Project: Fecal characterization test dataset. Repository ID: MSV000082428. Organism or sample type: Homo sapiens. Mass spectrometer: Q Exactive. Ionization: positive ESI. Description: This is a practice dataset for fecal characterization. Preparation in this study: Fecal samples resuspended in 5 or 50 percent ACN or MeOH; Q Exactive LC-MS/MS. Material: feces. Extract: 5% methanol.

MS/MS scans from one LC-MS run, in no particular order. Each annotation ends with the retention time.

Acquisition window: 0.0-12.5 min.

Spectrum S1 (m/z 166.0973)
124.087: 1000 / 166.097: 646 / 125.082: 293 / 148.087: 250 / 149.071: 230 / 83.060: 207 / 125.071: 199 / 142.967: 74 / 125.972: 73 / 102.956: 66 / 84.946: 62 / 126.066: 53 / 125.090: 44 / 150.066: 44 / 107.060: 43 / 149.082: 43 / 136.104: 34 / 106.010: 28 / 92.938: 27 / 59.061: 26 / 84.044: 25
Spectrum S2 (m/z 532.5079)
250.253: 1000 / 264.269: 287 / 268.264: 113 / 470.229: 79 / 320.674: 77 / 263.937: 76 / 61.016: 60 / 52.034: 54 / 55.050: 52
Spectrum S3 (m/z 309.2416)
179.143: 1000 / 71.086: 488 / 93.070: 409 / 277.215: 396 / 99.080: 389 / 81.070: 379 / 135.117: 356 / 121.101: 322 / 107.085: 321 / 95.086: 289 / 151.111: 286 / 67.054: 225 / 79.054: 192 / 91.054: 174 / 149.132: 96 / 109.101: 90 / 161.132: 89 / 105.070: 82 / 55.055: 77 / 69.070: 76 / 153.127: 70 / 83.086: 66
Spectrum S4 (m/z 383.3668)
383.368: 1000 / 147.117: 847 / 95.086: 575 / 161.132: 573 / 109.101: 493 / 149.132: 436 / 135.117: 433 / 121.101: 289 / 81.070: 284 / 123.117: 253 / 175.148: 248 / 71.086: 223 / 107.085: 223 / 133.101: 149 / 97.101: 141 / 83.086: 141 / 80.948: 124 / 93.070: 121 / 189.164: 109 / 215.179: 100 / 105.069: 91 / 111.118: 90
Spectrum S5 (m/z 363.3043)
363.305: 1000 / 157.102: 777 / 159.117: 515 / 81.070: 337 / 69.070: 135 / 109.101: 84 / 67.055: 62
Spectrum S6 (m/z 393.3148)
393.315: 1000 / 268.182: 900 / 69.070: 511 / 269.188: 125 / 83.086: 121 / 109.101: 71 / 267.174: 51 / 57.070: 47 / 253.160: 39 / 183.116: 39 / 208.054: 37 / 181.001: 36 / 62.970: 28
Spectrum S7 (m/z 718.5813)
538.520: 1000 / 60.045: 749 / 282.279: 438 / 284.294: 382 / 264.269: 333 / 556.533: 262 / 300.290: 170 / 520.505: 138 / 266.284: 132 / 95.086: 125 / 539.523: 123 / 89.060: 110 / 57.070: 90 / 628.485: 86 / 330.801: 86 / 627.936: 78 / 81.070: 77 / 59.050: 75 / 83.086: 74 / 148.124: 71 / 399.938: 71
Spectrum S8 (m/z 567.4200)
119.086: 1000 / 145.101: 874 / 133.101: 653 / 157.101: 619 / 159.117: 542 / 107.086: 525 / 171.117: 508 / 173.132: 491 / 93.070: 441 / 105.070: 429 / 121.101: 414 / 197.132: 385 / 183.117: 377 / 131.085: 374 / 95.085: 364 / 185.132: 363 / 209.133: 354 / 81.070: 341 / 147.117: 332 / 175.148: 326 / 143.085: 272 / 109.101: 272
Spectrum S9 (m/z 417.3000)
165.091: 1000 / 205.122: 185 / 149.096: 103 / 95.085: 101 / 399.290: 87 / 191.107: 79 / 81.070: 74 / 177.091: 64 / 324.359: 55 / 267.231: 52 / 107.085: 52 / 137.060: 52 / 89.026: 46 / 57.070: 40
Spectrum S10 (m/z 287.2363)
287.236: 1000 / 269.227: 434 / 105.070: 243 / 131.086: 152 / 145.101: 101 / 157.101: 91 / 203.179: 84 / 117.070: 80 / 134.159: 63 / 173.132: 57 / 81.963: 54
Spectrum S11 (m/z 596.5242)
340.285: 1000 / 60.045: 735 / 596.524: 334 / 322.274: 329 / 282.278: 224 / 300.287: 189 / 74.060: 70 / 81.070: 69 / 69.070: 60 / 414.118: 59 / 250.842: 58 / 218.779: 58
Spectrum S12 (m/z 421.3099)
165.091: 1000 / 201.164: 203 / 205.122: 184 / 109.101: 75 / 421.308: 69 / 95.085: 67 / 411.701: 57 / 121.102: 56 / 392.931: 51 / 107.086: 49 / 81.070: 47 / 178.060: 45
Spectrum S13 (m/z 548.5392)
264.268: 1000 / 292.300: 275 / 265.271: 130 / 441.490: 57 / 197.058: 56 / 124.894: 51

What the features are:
S1 (166.0973): Ion C8H12N3O+, likely [M+H]+ of C8H11N3O; structure open. Confidence 0.86. Elutes at 11.7 min.
Possible structures for C8H11N3O [M+H]+ (probability): N-(2,5-dimethylpyrimidin-4-yl)acetamide, CC(=O)Nc1nc(C)ncc1C (in silico): 0.09; CC(=O)Nc1cnc(C)nc1C (in silico): 0.04; CC(=O)Nc1nc(C)cnc1C (in silico): 0.04; other: 0.83
S2 (532.5079): Ion formula C35H66NO2+; adduct and structure open. Confidence 0.99. Elutes at 10.2 min.
S3 (309.2416): Ion formula C19H33O3+; adduct and structure open. Class: Fatty Acyls. Confidence 1.00. Elutes at 7.5 min.
S4 (383.3668): Ion formula C28H47+; adduct and structure open. Class: Steroids and steroid derivatives. Confidence 1.00. Elutes at 8.7 min.
Possible structures (probability): Campesterol, CC(C)C(C)CCC(C)C1CCC2C3CC=C4CC(O)CCC4(C)C3CCC12C as [M+H-H2O]+: 0.26; 6alpha-hydroxycampestanol, CC(C)C(C)CCC(C)C1CCC2C3CC(O)C4CC(O)CCC4(C)C3CCC12C as [M+H-2H2O]+: 0.04; other: 0.70
S5 (363.3043): The ion is best explained as C27H39+. Elutes at 9.4 min.
S6 (393.3148): Ion formula C28H41O+; adduct and structure open. Class: Steroids and steroid derivatives. Elutes at 9.6 min.
S7 (718.5813): Lipid HexCer 34:0;O3 (C40H79NO9, [M+H]+); chains and positions are not fixed. Elutes at 9.3 min.
S8 (567.4200): Ion C40H55O2+, likely [M+H]+ of C40H54O2; structure open. Class: Prenol lipids. Confidence 0.85. Elutes at 9.0 min.
Possible structures for C40H54O2 [M+H]+ (probability): Diatoxanthin, CC(C#CC1=C(C)CC(O)CC1(C)C)=CC=CC(C)=CC=CC=C(C)C=CC=C(C)C=CC1=C(C)CC(O)CC1(C)C: 0.11; other: 0.89
S9 (417.3000): Ion formula C26H41O4+; adduct and structure open. Class: Prenol lipids. Elutes at 7.0 min.
S10 (287.2363): Ion formula C20H31O+; adduct and structure open. Class: Fatty Acyls. Confidence 1.00. Elutes at 7.8 min.
S11 (596.5242): Ion formula C36H70NO5+; adduct and structure open. Confidence 0.91. Elutes at 8.4 min.
S12 (421.3099): Ion formula C29H41O2+; adduct and structure open. Confidence 0.92. Elutes at 7.4 min.
S13 (548.5392): [M+H-H2O]+ of Cer 18:1;O2/18:0, C36H71NO3 (rule-based lipid annotation). Double-bond positions are not determined. Elutes at 11.3 min.
